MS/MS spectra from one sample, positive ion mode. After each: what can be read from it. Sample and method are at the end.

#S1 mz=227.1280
81.0699[219] = C6H9+ (loss of C6H10O4),85.0647[457] = C5H9O+ (loss of C7H10O3),93.0700[290] = C7H9+ (loss of C5H10O4),95.0493[439] = C6H7O+ (loss of C6H12O3),97.0648[177] = C6H9O+ (loss of C6H10O3),97.1012[160] = C7H13+ (loss of C5H6O4),99.0438[164] = C5H7O2+ (loss of C7H12O2),105.0701[304] = C8H9+ (loss of C4H10O4),107.0855[493] = C8H11+ (loss of C4H8O4),109.0648[254] = C7H9O+ (loss of C5H10O3),109.1008[346] = C8H13+ (loss of C4H6O4),113.0595[246] = C6H9O2+ (loss of C6H10O2),119.0857[263] = C9H11+ (loss of C3H8O4),121.0646[471] = C8H9O+ (loss of C4H10O3),121.1011[501] = C9H13+ (loss of C3H6O4),123.0803[616] = C8H11O+ (loss of C4H8O3),125.0959[339] = C8H13O+ (loss of C4H6O3),131.0853[159] = C10H11+ (loss of C2H8O4),135.0804[208] = C9H11O+ (loss of C3H8O3),135.1166[175] = C10H15+ (loss of C2H4O4),137.0959[284] = C9H13O+ (loss of C3H6O3),145.1012[597] = C11H13+ (loss of CH6O4),147.1166[220] = C11H15+ (loss of CH4O4),149.0957[253] = C10H13O+ (loss of C2H6O3),151.1116[207] = C10H15O+ (loss of C2H4O3),163.1117[999] = C11H15O+ (loss of CH2O2 + H2O),165.0907[187] = C10H13O2+ (loss of C2H6O2),167.0699[227] = C9H11O3+ (loss of C3H8O),167.1064[392] = C10H15O2+ (loss of C2H4O2),173.0957[450] = C12H13O+ (loss of 3 H2O),181.1220[243] = C11H17O2+ (loss of CH2O2),183.1014[779] = C10H15O3+ (loss of C2H4O),191.1065[768] = C12H15O2+ (loss of 2 H2O),209.1172[256] = C12H17O3+ (loss of H2O),209.1536[154],227.1263[489] = C12H19O4+ (precursor)
Result: C12H19O4+; most likely C12H18O4 as [M+H]+. No structure assigned. (p = 0.85). tR 219 s.

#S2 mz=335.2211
81.0700[255] = C6H9+,85.0646[249] = C5H9O+,93.0698[338] = C7H9+,95.0491[150] = C6H7O+,95.0855[317] = C7H11+,99.0439[307] = C5H7O2+,101.0596[151] = C5H9O2+,105.0697[210] = C8H9+,107.0854[276] = C8H11+,109.0648[365] = C7H9O+,109.1013[162] = C8H13+,111.0801[250] = C7H11O+,119.0858[227] = C9H11+,121.1011[236] = C9H13+,123.0803[353] = C8H11O+,125.0960[515] = C8H13O+,133.1012[378] = C10H13+,135.0806[239] = C9H11O+,137.0961[171] = C9H13O+ (loss of C11H18O3),145.1007[334] = C11H13+ (loss of C9H18O4),147.1169[273] = C11H15+ (loss of C9H16O4),149.0962[334] = C10H13O+ (loss of C10H18O3),151.1121[212] = C10H15O+ (loss of C10H16O3),159.1170[233] = C12H15+ (loss of C8H16O4),163.1115[163] = C11H15O+ (loss of C9H16O3),165.0910[148] = C10H13O2+ (loss of C10H18O2),171.1168[197] = C13H15+ (loss of C7H16O4),173.1320[287] = C13H17+ (loss of C7H14O4),181.0491[384] = C9H9O4+ (loss of C11H22),189.1274[216] = C13H17O+ (loss of C7H14O3),207.1380[180] = C13H19O2+ (loss of C7H12O2),277.1434[159] = C16H21O4+ (loss of C4H10),299.1999[280] = C20H27O2+ (loss of 2 H2O),317.1739[186],317.2117[424] = C20H29O3+ (loss of H2O),335.2205[999] = C20H31O4+ (precursor)
Result: The ion is C20H31O4+. (p = 1.00). tR 223 s.

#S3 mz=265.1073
81.0700[252] = C6H9+ (loss of C8H8O5),85.0646[173] = C5H9O+ (loss of C9H8O4),93.0698[343] = C7H9+ (loss of C7H8O5),95.0491[234] = C6H7O+ (loss of C8H10O4),95.0856[173] = C7H11+ (loss of C7H6O5),99.0441[310] = C5H7O2+ (loss of C9H10O3),107.0855[233] = C8H11+ (loss of C6H6O5),109.0649[266] = C7H9O+ (loss of C7H8O4),117.0697[303] = C9H9+ (loss of C5H8O5),119.0854[199] = C9H11+ (loss of C5H6O5),121.0647[253] = C8H9O+ (loss of C6H8O4),121.1012[653] = C9H13+ (loss of C5H4O5),123.0804[215] = C8H11O+ (loss of C6H6O4),135.0802[278] = C9H11O+ (loss of C5H6O4),135.1166[251] = C10H15+ (loss of C4H2O5),137.0961[216] = C9H13O+ (loss of C5H4O4),145.0649[692] = C10H9O+ (loss of C4H8O4),145.1011[303] = C11H13+ (loss of C3H4O5),147.0808[188] = C10H11O+ (loss of C4H6O4),149.0959[245] = C10H13O+ (loss of C4H4O4),159.0802[179] = C11H11O+ (loss of C3H6O4),159.1172[220] = C12H15+ (loss of C2H2O5),161.0959[260] = C11H13O+ (loss of C3H4O4),163.1117[474] = C11H15O+ (loss of C3H2O4),165.0906[200] = C10H13O2+ (loss of C4H4O3),173.0597[999] = C11H9O2+ (loss of C3H8O3),177.1274[216] = C12H17O+ (loss of C2O4),181.1224[421] = C11H17O2+ (loss of C3O3),189.0913[191] = C12H13O2+ (loss of C2H4O3),190.0615[340] = C11H10O3+•,203.0697[186] = C12H11O3+ (loss of C2H6O2),205.0859[615] = C12H13O3+ (loss of C2H4O2),205.1219[262],217.0864[519] = C13H13O3+ (loss of CH4O2),219.1379[200],247.1323[428]
Result: The ion is C14H17O5+. (p = 0.98). tR 219 s.

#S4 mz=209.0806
75.0442[69] = C3H7O2+ (loss of C8H6O2),81.0700[59] = C6H9+ (loss of C5H4O4),85.0283[58] = C4H5O2+ (loss of C7H8O2),91.0542[202] = C7H7+ (loss of C4H6O4),93.0335[255] = C6H5O+ (loss of C5H8O3),93.0698[195] = C7H9+ (loss of C4H4O4),95.0491[125] = C6H7O+ (loss of C5H6O3),95.0854[78] = C7H11+ (loss of C4H2O4),97.0648[117] = C6H9O+ (loss of C5H4O3),99.0439[107] = C5H7O2+ (loss of C6H6O2),99.0803[63],103.0541[129] = C8H7+ (loss of C3H6O4),105.0699[63] = C8H9+ (loss of C3H4O4),106.0413[519] = C7H6O+•,107.0855[110] = C8H11+ (loss of C3H2O4),109.0647[84] = C7H9O+ (loss of C4H4O3),121.0647[636] = C8H9O+ (loss of C3H4O3),121.1009[83] = C9H13+ (loss of C2O4),123.0804[215] = C8H11O+ (loss of C3H2O3),125.0597[270] = C7H9O2+ (loss of C4H4O2),133.1012[102],134.0359[88],135.0803[103] = C9H11O+ (loss of C2H2O3),149.0597[999] = C9H9O2+ (loss of C2H4O2),149.0957[80],149.1320[56],151.1117[193],153.0549[71] = C8H9O3+ (loss of C3H4O),153.0909[194] = C9H13O2+ (loss of C2O2),163.0757[77] = C10H11O2+ (loss of CH2O2),163.1121[65],177.0545[391] = C10H9O3+ (loss of CH4O),181.0857[175] = C10H13O3+ (loss of CO),191.0701[91] = C11H11O3+ (loss of H2O),191.1426[73],209.0807[247] = C11H13O4+ (precursor)
Result: The ion is C11H13O4+. (p = 1.00). tR 226 s.

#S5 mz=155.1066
79.0542[35],81.0335[49] = C5H5O+ (loss of C4H10O),81.0700[75] = C6H9+ (loss of C3H6O2),83.0493[23],85.0285[318] = C4H5O2+ (loss of C5H10),85.0649[22],90.9476[112],91.0542[80] = C7H7+ (loss of C2H8O2),93.0699[178] = C7H9+ (loss of C2H6O2),95.0491[133] = C6H7O+ (loss of C3H8O),95.0855[999] = C7H11+ (loss of C2H4O2),97.0648[54] = C6H9O+ (loss of C3H6O),99.0440[112] = C5H7O2+ (loss of C4H8),99.0803[221] = C6H11O+ (loss of C3H4O),101.0598[40],109.0647[50] = C7H9O+ (loss of C2H6O),109.1011[465] = C8H13+ (loss of CH2O2),111.0804[22],113.0596[58] = C6H9O2+ (loss of C3H6),113.9636[604],119.0854[135] = C9H11+ (loss of 2 H2O),123.0439[25],127.1116[112] = C8H15O+ (loss of CO),131.9742[254],137.0961[157] = C9H13O+ (loss of H2O),155.1064[198] = C9H15O2+ (precursor)
Result: C9H15O2+; most likely C9H14O2 as [M+H]+. No structure assigned. (p = 0.91). tR 226 s.
Candidates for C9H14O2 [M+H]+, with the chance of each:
  5-pent-1-enyloxolan-2-one, CCCC=CC1CCC(=O)O1 14%
  5-(3-methylbut-1-enyl)oxolan-2-one, CC(C)C=CC1CCC(=O)O1 4%
  none of these 82%

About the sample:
Study organism: Homo sapiens
Instrument: Q Exactive
Study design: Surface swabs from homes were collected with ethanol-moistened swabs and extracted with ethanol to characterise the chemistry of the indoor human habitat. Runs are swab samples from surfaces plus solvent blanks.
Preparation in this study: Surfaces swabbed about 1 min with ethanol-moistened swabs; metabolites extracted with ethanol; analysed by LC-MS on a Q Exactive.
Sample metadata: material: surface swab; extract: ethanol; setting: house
Title: Homechem LCMS data
Keywords: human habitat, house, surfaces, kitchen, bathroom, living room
